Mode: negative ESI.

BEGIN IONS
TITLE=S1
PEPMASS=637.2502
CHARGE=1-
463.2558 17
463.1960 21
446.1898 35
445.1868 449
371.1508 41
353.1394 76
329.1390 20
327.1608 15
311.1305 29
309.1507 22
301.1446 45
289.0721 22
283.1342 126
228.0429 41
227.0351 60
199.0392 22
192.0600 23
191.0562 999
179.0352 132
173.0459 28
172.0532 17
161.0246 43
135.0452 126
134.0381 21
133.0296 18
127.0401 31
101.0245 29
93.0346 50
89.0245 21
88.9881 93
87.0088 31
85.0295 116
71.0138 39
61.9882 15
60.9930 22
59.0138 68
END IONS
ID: Best ion formula, uncertain: C31H41O14-. Collision energy 27.5.
Fragment ions: 59.0138 C2H3O2-; 85.0295 C4H5O2-; 88.9881 C2HO4-; 93.0346 C6H5O-; 135.0452 C8H7O2-; 161.0246 C9H5O3-; 179.0352 C9H7O4-; 191.0562 C7H11O6-; 227.0351 C13H7O4-; 283.1342 C18H19O3-; 301.1446 C18H21O4-; 353.1394 C21H21O5-; 371.1508 C21H23O6-; 445.1868 C24H29O8- (loss of C7H12O6)

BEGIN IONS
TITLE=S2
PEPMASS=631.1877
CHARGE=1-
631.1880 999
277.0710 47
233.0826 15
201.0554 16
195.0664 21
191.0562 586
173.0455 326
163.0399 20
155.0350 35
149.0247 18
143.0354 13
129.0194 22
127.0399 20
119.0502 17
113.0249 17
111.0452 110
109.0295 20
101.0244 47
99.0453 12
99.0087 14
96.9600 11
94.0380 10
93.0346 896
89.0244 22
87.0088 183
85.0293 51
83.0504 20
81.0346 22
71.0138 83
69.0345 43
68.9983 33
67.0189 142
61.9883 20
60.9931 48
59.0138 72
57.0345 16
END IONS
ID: Best formula C27H36O17 as [M-H]-; not identified further. Collision energy 27.5.
Fragment ions: 59.0138 C2H3O2-; 60.9931 CHO3-; 67.0189 C4H3O-; 69.0345 C4H5O-; 71.0138 C3H3O2-; 85.0293 C4H5O2-; 87.0088 C3H3O3-; 93.0346 C6H5O-; 101.0244 C4H5O3-; 111.0452 C6H7O2-; 173.0455 C7H9O5-; 191.0562 C7H11O6-; 631.1880 C27H35O17- (precursor)

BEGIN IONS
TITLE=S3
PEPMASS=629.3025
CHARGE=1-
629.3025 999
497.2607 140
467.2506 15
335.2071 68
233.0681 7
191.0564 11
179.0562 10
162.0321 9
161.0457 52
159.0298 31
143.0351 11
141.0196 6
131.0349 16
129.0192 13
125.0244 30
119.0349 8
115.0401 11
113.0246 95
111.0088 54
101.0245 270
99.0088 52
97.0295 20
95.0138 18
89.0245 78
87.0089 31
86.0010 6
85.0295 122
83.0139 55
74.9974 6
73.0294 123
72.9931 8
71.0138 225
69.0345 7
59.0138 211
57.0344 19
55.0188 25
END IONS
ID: Ion C27H49O16-, likely [M-H]- of C27H50O16; structure open. Collision energy 27.5.
Fragment ions: 55.0188 C3H3O-; 57.0344 C3H5O-; 59.0138 C2H3O2-; 71.0138 C3H3O2-; 73.0294 C3H5O2-; 83.0139 C4H3O2-; 85.0295 C4H5O2-; 87.0089 C3H3O3-; 89.0245 C3H5O3-; 95.0138 C5H3O2-; 97.0295 C5H5O2-; 99.0088 C4H3O3-; 101.0245 C4H5O3-; 111.0088 C5H3O3-; 113.0246 C5H5O3-; 115.0401 C5H7O3-; 125.0244 C6H5O3-; 129.0192 C5H5O4-; 131.0349 C5H7O4-; 143.0351 C6H7O4-; 159.0298 C6H7O5-; 161.0457 C6H9O5-; 191.0564 C7H11O6-; 467.2506 C21H39O11- (loss of C6H10O5); 497.2607 C22H41O12- (loss of C5H8O4); 629.3025 C27H49O16- (precursor)

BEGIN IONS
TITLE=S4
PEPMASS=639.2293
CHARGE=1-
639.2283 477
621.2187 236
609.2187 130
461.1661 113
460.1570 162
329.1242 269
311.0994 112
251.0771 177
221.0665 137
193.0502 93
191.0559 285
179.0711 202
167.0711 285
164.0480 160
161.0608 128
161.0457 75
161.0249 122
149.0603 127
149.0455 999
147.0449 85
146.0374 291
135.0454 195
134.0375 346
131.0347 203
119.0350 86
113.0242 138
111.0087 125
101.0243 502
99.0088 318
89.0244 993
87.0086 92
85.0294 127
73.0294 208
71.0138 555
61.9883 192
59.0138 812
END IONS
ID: Composition C30H39O15-; not identified further. Collision energy 27.5.
Fragment ions: 59.0138 C2H3O2-; 71.0138 C3H3O2-; 73.0294 C3H5O2-; 85.0294 C4H5O2-; 87.0086 C3H3O3-; 89.0244 C3H5O3-; 99.0088 C4H3O3-; 101.0243 C4H5O3-; 111.0087 C5H3O3-; 113.0242 C5H5O3-; 119.0350 C4H7O4-; 131.0347 C5H7O4-; 134.0375 C8H6O2-•; 135.0454 C8H7O2-; 146.0374 C9H6O2-•; 147.0449 C9H7O2-; 149.0455 C5H9O5-; 149.0603 C9H9O2-; 161.0249 C9H5O3-; 161.0457 C6H9O5-; 161.0608 C10H9O2-; 164.0480 C9H8O3-•; 167.0711 C9H11O3-; 179.0711 C10H11O3-; 191.0559 C7H11O6-; 193.0502 C10H9O4-; 221.0665 C8H13O7-; 251.0771 C9H15O8-; 311.0994 C11H19O10-; 329.1242 C15H21O8-; 461.1661 C20H29O12- (loss of C10H10O3); 609.2187 C29H37O14- (loss of CH2O); 621.2187 C30H37O14- (loss of H2O); 639.2283 C30H39O15- (precursor)

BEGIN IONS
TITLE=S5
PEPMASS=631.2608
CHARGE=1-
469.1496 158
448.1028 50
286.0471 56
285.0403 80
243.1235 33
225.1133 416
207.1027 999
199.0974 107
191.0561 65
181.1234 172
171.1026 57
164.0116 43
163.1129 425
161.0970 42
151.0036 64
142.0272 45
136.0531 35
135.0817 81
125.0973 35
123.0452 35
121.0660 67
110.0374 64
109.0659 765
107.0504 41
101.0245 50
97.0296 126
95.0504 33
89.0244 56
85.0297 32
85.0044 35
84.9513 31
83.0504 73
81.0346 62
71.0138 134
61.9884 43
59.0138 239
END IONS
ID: Precursor ion composition C29H43O15-; no structure assigned. Collision energy 27.5.
Fragment ions: 59.0138 C2H3O2-; 71.0138 C3H3O2-; 81.0346 C5H5O-; 83.0504 C5H7O-; 89.0244 C3H5O3-; 97.0296 C5H5O2-; 101.0245 C4H5O3-; 107.0504 C7H7O-; 109.0659 C7H9O-; 121.0660 C8H9O-; 135.0817 C9H11O-; 161.0970 C11H13O-; 163.1129 C11H15O-; 171.1026 C9H15O3-; 181.1234 C11H17O2-; 191.0561 C7H11O6-; 199.0974 C10H15O4-; 207.1027 C12H15O3-; 225.1133 C12H17O4-; 285.0403 C15H9O6-

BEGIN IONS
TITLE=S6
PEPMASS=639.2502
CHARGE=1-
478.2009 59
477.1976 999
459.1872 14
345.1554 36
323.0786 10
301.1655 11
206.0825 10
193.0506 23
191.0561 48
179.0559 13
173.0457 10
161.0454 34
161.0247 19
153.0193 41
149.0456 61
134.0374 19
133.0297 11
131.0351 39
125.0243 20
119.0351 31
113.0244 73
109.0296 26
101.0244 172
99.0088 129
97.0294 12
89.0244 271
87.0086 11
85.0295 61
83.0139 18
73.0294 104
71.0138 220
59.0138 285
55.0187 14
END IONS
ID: The ion is best explained as C27H43O17-. Collision energy 27.5.
Fragment ions: 59.0138 C2H3O2-; 71.0138 C3H3O2-; 73.0294 C3H5O2-; 85.0295 C4H5O2-; 89.0244 C3H5O3-; 99.0088 C4H3O3-; 101.0244 C4H5O3-; 113.0244 C5H5O3-; 149.0456 C5H9O5-; 153.0193 C7H5O4-; 191.0561 C7H11O6-; 477.1976 C21H33O12- (loss of C6H10O5)

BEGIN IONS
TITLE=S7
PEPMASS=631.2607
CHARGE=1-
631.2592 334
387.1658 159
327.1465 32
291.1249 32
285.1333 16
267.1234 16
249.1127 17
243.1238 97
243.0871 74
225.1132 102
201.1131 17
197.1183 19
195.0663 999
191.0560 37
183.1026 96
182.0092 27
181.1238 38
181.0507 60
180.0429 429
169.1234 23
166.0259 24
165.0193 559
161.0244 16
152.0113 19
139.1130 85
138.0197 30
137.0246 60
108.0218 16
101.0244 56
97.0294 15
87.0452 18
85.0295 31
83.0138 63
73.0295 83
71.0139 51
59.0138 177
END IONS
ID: Best ion formula, uncertain: C29H43O15-. Collision energy 27.5.
Fragment ions: 59.0138 C2H3O2-; 71.0139 C3H3O2-; 73.0295 C3H5O2-; 83.0138 C4H3O2-; 101.0244 C4H5O3-; 137.0246 C7H5O3-; 139.1130 C9H15O-; 165.0193 C8H5O4-; 180.0429 C9H8O4-•; 181.0507 C9H9O4-; 183.1026 C10H15O3-; 195.0663 C10H11O4-; 225.1132 C12H17O4-; 243.0871 C11H15O6-; 243.1238 C12H19O5-; 387.1658 C18H27O9-; 631.2592 C29H43O15- (precursor)

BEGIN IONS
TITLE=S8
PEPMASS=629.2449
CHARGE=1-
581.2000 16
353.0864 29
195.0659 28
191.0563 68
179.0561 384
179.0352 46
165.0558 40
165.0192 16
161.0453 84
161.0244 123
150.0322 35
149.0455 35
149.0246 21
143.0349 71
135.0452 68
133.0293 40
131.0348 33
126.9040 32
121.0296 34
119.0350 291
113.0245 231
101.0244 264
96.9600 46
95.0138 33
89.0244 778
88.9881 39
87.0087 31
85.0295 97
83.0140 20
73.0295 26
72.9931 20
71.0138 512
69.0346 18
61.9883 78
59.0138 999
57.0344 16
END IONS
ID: Composition C29H41O15-; not identified further. Collision energy 27.5.
Fragment ions: 59.0138 C2H3O2-; 71.0138 C3H3O2-; 85.0295 C4H5O2-; 89.0244 C3H5O3-; 101.0244 C4H5O3-; 113.0245 C5H5O3-; 119.0350 C4H7O4-; 133.0293 C8H5O2-; 135.0452 C8H7O2-; 143.0349 C6H7O4-; 161.0244 C9H5O3-; 161.0453 C6H9O5-; 165.0558 C9H9O3-; 179.0352 C9H7O4-; 179.0561 C6H11O6-; 191.0563 C7H11O6-

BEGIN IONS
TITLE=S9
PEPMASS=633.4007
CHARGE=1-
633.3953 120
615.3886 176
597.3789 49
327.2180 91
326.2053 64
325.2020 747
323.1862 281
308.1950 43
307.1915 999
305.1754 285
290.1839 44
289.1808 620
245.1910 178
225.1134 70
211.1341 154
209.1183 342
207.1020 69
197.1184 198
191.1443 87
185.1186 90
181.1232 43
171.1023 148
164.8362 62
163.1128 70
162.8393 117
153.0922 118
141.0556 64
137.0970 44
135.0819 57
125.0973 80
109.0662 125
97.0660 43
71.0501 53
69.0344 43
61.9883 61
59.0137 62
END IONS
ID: Best ion formula, uncertain: C36H57O9-. Collision energy 27.5.
Fragment ions: 59.0137 C2H3O2-; 69.0344 C4H5O-; 71.0501 C4H7O-; 97.0660 C6H9O-; 109.0662 C7H9O-; 125.0973 C8H13O-; 135.0819 C9H11O-; 137.0970 C9H13O-; 141.0556 C7H9O3-; 153.0922 C9H13O2-; 163.1128 C11H15O-; 171.1023 C9H15O3-; 181.1232 C11H17O2-; 185.1186 C10H17O3-; 191.1443 C13H19O-; 197.1184 C11H17O3-; 209.1183 C12H17O3-; 211.1341 C12H19O3-; 225.1134 C12H17O4-; 245.1910 C17H25O-; 289.1808 C18H25O3-; 307.1915 C18H27O4-; 323.1862 C18H27O5-; 325.2020 C18H29O5-; 327.2180 C18H31O5-; 633.3953 C36H57O9- (precursor)

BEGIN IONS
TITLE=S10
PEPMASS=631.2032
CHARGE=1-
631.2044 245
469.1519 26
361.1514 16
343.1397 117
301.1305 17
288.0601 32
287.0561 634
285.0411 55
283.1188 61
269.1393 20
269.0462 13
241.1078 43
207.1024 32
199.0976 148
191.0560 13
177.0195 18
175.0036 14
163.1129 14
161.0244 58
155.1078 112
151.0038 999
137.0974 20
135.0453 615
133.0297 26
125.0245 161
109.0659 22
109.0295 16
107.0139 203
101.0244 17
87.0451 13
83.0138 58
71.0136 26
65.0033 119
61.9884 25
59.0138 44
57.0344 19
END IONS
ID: Ion C31H35O14-, likely [M-H]- of C31H36O14; structure open. Collision energy 27.5.
Fragment ions: 59.0138 C2H3O2-; 65.0033 C4HO-; 83.0138 C4H3O2-; 125.0245 C6H5O3-; 135.0453 C8H7O2-; 155.1078 C9H15O2-; 161.0244 C9H5O3-; 199.0976 C10H15O4-; 241.1078 C12H17O5-; 283.1188 C14H19O6-; 285.0411 C15H9O6-; 287.0561 C15H11O6-; 343.1397 C16H23O8-; 631.2044 C31H35O14- (precursor)

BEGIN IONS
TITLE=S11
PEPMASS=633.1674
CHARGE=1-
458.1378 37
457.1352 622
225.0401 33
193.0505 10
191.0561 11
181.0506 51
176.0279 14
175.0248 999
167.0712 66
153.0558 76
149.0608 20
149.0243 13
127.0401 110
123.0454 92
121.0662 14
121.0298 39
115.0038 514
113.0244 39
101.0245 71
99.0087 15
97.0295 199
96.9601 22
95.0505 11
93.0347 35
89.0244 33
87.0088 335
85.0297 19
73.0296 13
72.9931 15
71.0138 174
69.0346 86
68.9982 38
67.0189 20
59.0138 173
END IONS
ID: Formula only (level 4): C26H34O18, [M-H]-. Collision energy 27.5.
Fragment ions: 59.0138 C2H3O2-; 69.0346 C4H5O-; 71.0138 C3H3O2-; 87.0088 C3H3O3-; 97.0295 C5H5O2-; 101.0245 C4H5O3-; 115.0038 C4H3O4-; 123.0454 C7H7O2-; 127.0401 C6H7O3-; 153.0558 C8H9O3-; 167.0712 C9H11O3-; 175.0248 C6H7O6-; 181.0506 C9H9O4-; 457.1352 C20H25O12- (loss of C6H8O6)

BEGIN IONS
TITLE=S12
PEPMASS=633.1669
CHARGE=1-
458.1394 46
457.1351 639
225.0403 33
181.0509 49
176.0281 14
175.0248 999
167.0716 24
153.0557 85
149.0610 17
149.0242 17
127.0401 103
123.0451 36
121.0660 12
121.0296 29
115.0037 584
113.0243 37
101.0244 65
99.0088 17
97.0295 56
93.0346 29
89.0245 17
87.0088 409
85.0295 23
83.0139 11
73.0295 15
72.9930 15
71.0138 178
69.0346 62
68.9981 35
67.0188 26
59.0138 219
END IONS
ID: C26H33O18- fits the precursor and fragments; [M-H]- of C26H34O18. Structure not assigned. Collision energy 27.5.
Fragment ions: 59.0138 C2H3O2-; 69.0346 C4H5O-; 71.0138 C3H3O2-; 87.0088 C3H3O3-; 97.0295 C5H5O2-; 101.0244 C4H5O3-; 115.0037 C4H3O4-; 127.0401 C6H7O3-; 153.0557 C8H9O3-; 175.0248 C6H7O6-; 181.0509 C9H9O4-; 457.1351 C20H25O12- (loss of C6H8O6)

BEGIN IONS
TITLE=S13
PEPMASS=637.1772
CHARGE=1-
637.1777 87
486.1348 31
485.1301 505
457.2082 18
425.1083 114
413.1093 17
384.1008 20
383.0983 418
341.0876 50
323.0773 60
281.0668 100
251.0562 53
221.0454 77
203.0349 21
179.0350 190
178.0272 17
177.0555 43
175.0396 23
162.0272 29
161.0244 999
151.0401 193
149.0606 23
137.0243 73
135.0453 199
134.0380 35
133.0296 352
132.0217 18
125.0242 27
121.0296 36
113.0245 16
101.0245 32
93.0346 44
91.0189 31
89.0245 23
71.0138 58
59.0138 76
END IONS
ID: Ion C29H33O16-, likely [M-H]- of C29H34O16; structure open. Collision energy 27.5.
Fragment ions: 59.0138 C2H3O2-; 71.0138 C3H3O2-; 93.0346 C6H5O-; 133.0296 C8H5O2-; 135.0453 C8H7O2-; 137.0243 C7H5O3-; 151.0401 C8H7O3-; 161.0244 C9H5O3-; 177.0555 C10H9O3-; 179.0350 C9H7O4-; 221.0454 C11H9O5-; 251.0562 C12H11O6-; 281.0668 C13H13O7-; 323.0773 C15H15O8-; 341.0876 C15H17O9-; 383.0983 C17H19O10-; 485.1301 C21H25O13- (loss of C8H8O3); 637.1777 C29H33O16- (precursor)

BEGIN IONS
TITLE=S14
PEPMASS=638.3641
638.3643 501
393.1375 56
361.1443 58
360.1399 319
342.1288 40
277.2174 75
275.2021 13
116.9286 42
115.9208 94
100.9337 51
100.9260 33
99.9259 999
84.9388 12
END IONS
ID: Unassigned. Collision energy 27.5.

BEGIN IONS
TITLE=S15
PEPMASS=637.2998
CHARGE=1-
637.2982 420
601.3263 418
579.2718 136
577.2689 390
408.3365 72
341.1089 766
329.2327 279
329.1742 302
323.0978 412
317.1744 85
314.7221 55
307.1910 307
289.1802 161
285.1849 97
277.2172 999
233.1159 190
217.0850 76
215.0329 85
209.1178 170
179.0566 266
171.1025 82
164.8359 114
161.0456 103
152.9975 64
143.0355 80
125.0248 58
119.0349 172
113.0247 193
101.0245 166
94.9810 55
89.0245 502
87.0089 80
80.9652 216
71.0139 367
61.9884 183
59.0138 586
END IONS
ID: Composition C30H50ClO12-; not identified further. Collision energy 27.5.
Fragment ions: 59.0138 C2H3O2-; 71.0139 C3H3O2-; 87.0089 C3H3O3-; 89.0245 C3H5O3-; 101.0245 C4H5O3-; 113.0247 C5H5O3-; 119.0349 C4H7O4-; 125.0248 C6H5O3-; 143.0355 C6H7O4-; 161.0456 C6H9O5-; 171.1025 C9H15O3-; 179.0566 C6H11O6-; 209.1178 C12H17O3-; 215.0329 C6H12ClO6-; 277.2172 C18H29O2-; 329.1742 C14H30ClO6-; 341.1089 C12H21O11-; 637.2982 C30H50ClO12- (precursor)

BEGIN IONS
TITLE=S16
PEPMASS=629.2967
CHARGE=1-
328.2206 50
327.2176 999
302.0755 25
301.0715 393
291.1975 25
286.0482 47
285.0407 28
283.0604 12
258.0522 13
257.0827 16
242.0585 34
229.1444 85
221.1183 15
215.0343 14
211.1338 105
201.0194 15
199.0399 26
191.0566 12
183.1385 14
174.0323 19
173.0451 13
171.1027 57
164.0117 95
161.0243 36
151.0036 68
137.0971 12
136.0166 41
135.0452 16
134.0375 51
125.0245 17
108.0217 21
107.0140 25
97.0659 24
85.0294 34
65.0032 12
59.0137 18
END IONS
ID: Formula only (level 4): C34H46O11, [M-H]-. Collision energy 27.5.
Fragment ions: 171.1027 C9H15O3-; 211.1338 C12H19O3-; 229.1444 C12H21O4-; 301.0715 C16H13O6-; 327.2176 C18H31O5-

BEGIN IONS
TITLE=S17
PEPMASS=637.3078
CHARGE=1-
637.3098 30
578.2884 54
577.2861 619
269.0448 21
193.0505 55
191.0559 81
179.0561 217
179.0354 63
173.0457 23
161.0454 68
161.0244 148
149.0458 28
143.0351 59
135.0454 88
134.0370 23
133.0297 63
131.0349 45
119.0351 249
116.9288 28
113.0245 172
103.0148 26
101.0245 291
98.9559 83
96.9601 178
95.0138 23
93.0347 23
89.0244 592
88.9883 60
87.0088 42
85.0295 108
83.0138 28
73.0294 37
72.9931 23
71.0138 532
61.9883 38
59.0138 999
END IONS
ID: Best ion formula, uncertain: C29H49O15-. Collision energy 27.5.
Fragment ions: 59.0138 C2H3O2-; 71.0138 C3H3O2-; 85.0295 C4H5O2-; 87.0088 C3H3O3-; 88.9883 C2HO4-; 89.0244 C3H5O3-; 101.0245 C4H5O3-; 113.0245 C5H5O3-; 119.0351 C4H7O4-; 131.0349 C5H7O4-; 133.0297 C8H5O2-; 135.0454 C8H7O2-; 143.0351 C6H7O4-; 161.0244 C9H5O3-; 161.0454 C6H9O5-; 179.0354 C9H7O4-; 179.0561 C6H11O6-; 191.0559 C7H11O6-; 193.0505 C10H9O4-; 577.2861 C27H45O13- (loss of C2H4O2); 637.3098 C29H49O15- (precursor)

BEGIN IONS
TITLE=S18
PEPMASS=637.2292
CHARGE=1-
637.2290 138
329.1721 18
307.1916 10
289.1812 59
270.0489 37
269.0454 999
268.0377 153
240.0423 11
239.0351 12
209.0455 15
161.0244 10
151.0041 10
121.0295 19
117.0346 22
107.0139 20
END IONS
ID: Formula C34H38O12 ([M-H]-), rings plus double bonds: 16. No structure assigned. Collision energy 27.5.
Fragment ions: 268.0377 C15H8O5-•; 269.0454 C15H9O5-; 289.1812 C18H25O3-; 637.2290 C34H37O12- (precursor)
